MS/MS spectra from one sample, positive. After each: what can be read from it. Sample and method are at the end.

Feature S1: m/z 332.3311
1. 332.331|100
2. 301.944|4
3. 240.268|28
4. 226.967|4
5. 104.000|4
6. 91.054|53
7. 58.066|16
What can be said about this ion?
Ion formula C23H42N+; adduct and structure open. Class: Benzene and substituted derivatives. Observed at 433 s.
Assigned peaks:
m/z 58.066 C3H8N+
m/z 91.054 C7H7+
m/z 240.268 C16H34N+ (C7H8 lost)
m/z 332.331 C23H42N+ (precursor)

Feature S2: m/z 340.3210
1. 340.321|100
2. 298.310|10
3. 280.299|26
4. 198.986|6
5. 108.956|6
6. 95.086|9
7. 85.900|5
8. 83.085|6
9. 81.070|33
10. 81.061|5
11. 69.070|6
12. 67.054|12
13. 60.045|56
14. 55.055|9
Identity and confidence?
Ion formula C21H42NO2+; adduct and structure open. Class: Carboxylic acids and derivatives. Observed at 438 s.
Assigned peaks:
m/z 55.055 C4H7+
m/z 60.045 C2H6NO+
m/z 67.054 C5H7+
m/z 69.070 C5H9+
m/z 81.070 C6H9+
m/z 83.085 C6H11+
m/z 95.086 C7H11+
m/z 280.299 C19H38N+ (C2H4O2 lost)
m/z 298.310 C19H40NO+ (C2H2O lost)
m/z 340.321 C21H42NO2+ (precursor)

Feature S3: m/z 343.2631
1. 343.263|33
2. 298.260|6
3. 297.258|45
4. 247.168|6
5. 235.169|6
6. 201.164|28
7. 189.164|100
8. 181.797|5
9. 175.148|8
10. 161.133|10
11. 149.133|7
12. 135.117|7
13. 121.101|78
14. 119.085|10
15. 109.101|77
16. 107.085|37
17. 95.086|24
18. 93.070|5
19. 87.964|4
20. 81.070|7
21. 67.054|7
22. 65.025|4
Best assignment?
Ion formula C23H35O2+; adduct and structure open. Class: Prenol lipids. Observed at 449 s.
Assigned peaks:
m/z 67.054 C5H7+
m/z 81.070 C6H9+
m/z 93.070 C7H9+
m/z 95.086 C7H11+
m/z 107.085 C8H11+
m/z 109.101 C8H13+
m/z 119.085 C9H11+
m/z 121.101 C9H13+
m/z 135.117 C10H15+
m/z 149.133 C11H17+
m/z 161.133 C12H17+
m/z 175.148 C13H19+
m/z 189.164 C14H21+
m/z 201.164 C15H21+
m/z 235.169 C15H23O2+
m/z 247.168 C16H23O2+ (C7H12 lost)
m/z 297.258 C22H33+ (CH2O2 lost)
m/z 343.263 C23H35O2+ (precursor)

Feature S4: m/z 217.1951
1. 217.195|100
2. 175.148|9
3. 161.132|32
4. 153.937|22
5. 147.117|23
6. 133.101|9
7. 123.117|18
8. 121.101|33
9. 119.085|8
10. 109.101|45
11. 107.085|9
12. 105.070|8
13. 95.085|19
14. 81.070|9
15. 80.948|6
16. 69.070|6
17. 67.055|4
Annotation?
Ion formula C16H25+; adduct and structure open. Observed at 450 s.
Assigned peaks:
m/z 67.055 C5H7+
m/z 69.070 C5H9+
m/z 81.070 C6H9+
m/z 95.085 C7H11+
m/z 105.070 C8H9+
m/z 107.085 C8H11+
m/z 109.101 C8H13+
m/z 119.085 C9H11+ (C7H14 lost)
m/z 121.101 C9H13+ (C7H12 lost)
m/z 123.117 C9H15+ (C7H10 lost)
m/z 133.101 C10H13+ (C6H12 lost)
m/z 147.117 C11H15+ (C5H10 lost)
m/z 161.132 C12H17+ (C4H8 lost)
m/z 175.148 C13H19+ (C3H6 lost)
m/z 217.195 C16H25+ (precursor)

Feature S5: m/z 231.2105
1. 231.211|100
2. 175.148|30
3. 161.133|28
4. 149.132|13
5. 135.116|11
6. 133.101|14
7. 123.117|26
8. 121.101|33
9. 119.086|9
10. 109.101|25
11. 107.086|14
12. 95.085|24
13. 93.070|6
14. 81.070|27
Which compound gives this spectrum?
Ion formula C17H27+; adduct and structure open. Observed at 461 s.
Assigned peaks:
m/z 81.070 C6H9+
m/z 93.070 C7H9+
m/z 95.085 C7H11+
m/z 107.086 C8H11+
m/z 109.101 C8H13+
m/z 119.086 C9H11+
m/z 121.101 C9H13+
m/z 123.117 C9H15+
m/z 133.101 C10H13+ (C7H14 lost)
m/z 135.116 C10H15+ (C7H12 lost)
m/z 149.132 C11H17+ (C6H10 lost)
m/z 161.133 C12H17+ (C5H10 lost)
m/z 175.148 C13H19+ (C4H8 lost)
m/z 231.211 C17H27+ (precursor)

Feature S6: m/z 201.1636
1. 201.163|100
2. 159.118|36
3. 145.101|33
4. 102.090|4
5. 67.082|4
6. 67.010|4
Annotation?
Ion formula C15H21+; adduct and structure open. Observed at 483 s.
Assigned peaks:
m/z 145.101 C11H13+ (C4H8 lost)
m/z 159.118 C12H15+ (C3H6 lost)
m/z 201.163 C15H21+ (precursor)

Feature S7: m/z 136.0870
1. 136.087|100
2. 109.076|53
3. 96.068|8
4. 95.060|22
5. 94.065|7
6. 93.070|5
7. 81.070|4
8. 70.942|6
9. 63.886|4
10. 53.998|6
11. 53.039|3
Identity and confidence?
Ion formula C7H10N3+; adduct and structure open. Observed at 489 s.
Assigned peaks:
m/z 53.039 C4H5+ (C3H5N3 lost)
m/z 81.070 C6H9+ (CHN3 lost)
m/z 94.065 C6H8N+ (CH2N2 lost)
m/z 95.060 C5H7N2+ (C2H3N lost)
m/z 109.076 C6H9N2+ (HCN lost)
m/z 136.087 C7H10N3+ (precursor)

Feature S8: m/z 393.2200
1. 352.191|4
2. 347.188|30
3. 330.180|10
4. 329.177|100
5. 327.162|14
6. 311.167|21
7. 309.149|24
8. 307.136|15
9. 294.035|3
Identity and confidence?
No annotation. Observed at 493 s.

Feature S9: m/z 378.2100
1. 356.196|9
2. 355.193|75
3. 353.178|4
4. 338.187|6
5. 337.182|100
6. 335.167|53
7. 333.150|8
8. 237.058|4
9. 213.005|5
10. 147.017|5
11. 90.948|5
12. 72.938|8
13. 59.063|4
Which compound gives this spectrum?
Not annotated. Observed at 501 s.

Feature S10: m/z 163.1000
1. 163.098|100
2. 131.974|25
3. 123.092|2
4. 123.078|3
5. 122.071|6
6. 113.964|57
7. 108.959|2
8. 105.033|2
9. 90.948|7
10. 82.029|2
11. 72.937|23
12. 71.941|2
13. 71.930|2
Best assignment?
Unknown. Observed at 516 s.

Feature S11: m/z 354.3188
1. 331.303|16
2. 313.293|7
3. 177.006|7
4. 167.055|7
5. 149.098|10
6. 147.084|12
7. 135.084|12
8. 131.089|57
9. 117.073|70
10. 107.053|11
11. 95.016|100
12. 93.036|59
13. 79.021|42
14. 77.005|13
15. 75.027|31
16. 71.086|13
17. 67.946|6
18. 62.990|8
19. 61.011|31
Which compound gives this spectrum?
Unassigned. Observed at 517 s.

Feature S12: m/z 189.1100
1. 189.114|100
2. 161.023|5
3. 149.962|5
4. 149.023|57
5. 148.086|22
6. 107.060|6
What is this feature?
No confident match or formula. Observed at 567 s.

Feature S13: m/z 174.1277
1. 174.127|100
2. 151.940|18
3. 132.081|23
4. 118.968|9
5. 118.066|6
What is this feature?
C12H16N+; most likely C12H15N as [M+H]+. No structure assigned. Observed at 572 s.
Assigned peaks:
m/z 118.066 C8H8N+ (C4H8 lost)
m/z 132.081 C9H10N+ (C3H6 lost)
m/z 174.127 C12H16N+ (precursor)
Chance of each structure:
0.05 3-methyl-2-prop-2-enyl-2,3-dihydro-1H-indole, C=CCC1Nc2ccccc2C1C as [M+H]+
0.04 2-methyl-2-prop-2-enyl-1,3-dihydroindole, C=CCC1(C)Cc2ccccc2N1 as [M+H]+
0.03 Pentedrone, CCCC(NC)C(=O)c1ccccc1 as [M+H-H2O]+
0.88 none of these

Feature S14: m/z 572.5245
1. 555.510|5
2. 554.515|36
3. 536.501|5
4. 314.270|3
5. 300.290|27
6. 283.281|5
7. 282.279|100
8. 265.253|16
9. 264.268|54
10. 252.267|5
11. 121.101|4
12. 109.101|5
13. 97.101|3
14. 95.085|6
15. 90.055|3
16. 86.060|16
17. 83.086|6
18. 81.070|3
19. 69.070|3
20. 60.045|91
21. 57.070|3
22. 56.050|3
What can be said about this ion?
C34H70NO5+; most likely C34H69NO5 as [M+H]+. No structure assigned. Class: Sphingolipids. Observed at 587 s.
Assigned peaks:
m/z 60.045 C2H6NO+
m/z 83.086 C6H11+
m/z 86.060 C4H8NO+
m/z 95.085 C7H11+
m/z 109.101 C8H13+
m/z 264.268 C18H34N+
m/z 265.253 C18H33O+
m/z 282.279 C18H36NO+
m/z 300.290 C18H38NO2+
m/z 536.501 C34H66NO3+ (2 H2O lost)
m/z 554.515 C34H68NO4+ (H2O lost)

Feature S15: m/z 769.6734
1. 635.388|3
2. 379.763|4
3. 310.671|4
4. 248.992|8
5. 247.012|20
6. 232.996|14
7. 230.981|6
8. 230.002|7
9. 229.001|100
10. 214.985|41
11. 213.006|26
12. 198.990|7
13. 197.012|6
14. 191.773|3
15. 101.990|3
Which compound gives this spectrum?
Not annotated. Observed at 611 s.

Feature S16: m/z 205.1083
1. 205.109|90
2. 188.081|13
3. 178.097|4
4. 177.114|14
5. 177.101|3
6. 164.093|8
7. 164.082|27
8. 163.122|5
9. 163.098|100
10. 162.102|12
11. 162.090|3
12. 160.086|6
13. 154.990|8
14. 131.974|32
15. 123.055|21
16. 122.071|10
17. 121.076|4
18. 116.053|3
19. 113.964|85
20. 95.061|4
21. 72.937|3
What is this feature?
Ion formula C10H13N4O+; adduct and structure open. Another ion of the same compound would help confirm this. Observed at 704 s.
Assigned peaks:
m/z 121.076 C7H9N2+ (C3H4N2O lost)
m/z 122.071 C6H8N3+ (C4H5NO lost)
m/z 123.055 C6H7N2O+ (C4H6N2 lost)
m/z 160.086 C9H10N3+ (CH3NO lost)
m/z 162.102 C9H12N3+ (HNCO lost)
m/z 163.098 C8H11N4+ (C2H2O lost)
m/z 164.082 C8H10N3O+ (C2H3N lost)
m/z 188.081 C10H10N3O+ (NH3 lost)
m/z 205.109 C10H13N4O+ (precursor)

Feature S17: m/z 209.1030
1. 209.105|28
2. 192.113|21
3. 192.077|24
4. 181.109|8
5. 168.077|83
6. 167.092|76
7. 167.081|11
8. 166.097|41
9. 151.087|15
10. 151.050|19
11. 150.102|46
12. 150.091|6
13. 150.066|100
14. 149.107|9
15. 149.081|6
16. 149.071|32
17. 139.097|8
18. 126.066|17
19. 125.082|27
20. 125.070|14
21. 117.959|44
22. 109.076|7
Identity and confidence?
Ion formula C9H13N4O2+; adduct and structure open. Observed at 705 s.
Assigned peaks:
m/z 109.076 C6H9N2+
m/z 125.070 C6H9N2O+ (C3H4N2O lost)
m/z 125.082 C5H9N4+ (C4H4O2 lost)
m/z 126.066 C5H8N3O+ (C4H5NO lost)
m/z 139.097 C6H11N4+ (C3H2O2 lost)
m/z 149.071 C8H9N2O+ (CH4N2O lost)
m/z 149.081 C7H9N4+ (C2H4O2 lost)
m/z 150.066 C7H8N3O+ (C2H5NO lost)
m/z 150.102 C8H12N3+ (CHNO2 lost)
m/z 151.050 C7H7N2O2+ (C2H6N2 lost)
m/z 151.087 C8H11N2O+ (CH2N2O lost)
m/z 166.097 C8H12N3O+ (HNCO lost)
m/z 167.092 C7H11N4O+ (C2H2O lost)
m/z 168.077 C7H10N3O2+ (C2H3N lost)
m/z 181.109 C8H13N4O+ (CO lost)
m/z 192.077 C9H10N3O2+ (NH3 lost)
m/z 209.105 C9H13N4O2+ (precursor)

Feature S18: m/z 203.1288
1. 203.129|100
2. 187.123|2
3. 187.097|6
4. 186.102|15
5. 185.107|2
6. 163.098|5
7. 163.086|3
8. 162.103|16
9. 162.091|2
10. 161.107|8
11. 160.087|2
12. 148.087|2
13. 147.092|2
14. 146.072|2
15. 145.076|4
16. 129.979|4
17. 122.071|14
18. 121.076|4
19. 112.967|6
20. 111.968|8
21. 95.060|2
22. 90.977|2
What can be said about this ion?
Ion formula C11H15N4+; adduct and structure open. Observed at 709 s.
Assigned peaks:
m/z 95.060 C5H7N2+
m/z 121.076 C7H9N2+ (C4H6N2 lost)
m/z 122.071 C6H8N3+ (C5H7N lost)
m/z 145.076 C9H9N2+ (C2H6N2 lost)
m/z 146.072 C8H8N3+ (C3H7N lost)
m/z 147.092 C9H11N2+ (C2H4N2 lost)
m/z 148.087 C8H10N3+ (C3H5N lost)
m/z 160.087 C9H10N3+ (C2H5N lost)
m/z 161.107 C10H13N2+ (CH2N2 lost)
m/z 162.091 C8H10N4+•
m/z 162.103 C9H12N3+ (C2H3N lost)
m/z 163.098 C8H11N4+ (C3H4 lost)
m/z 186.102 C11H12N3+ (NH3 lost)
m/z 187.097 C10H11N4+ (CH4 lost)
m/z 203.129 C11H15N4+ (precursor)

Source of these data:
Source: Rattus
Acquired on: Q Exactive
Preparation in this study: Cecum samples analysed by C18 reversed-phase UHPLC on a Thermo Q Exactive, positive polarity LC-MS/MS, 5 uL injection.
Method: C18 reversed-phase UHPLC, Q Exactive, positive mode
Material: cecum
Title: SEED - Rat Cecum
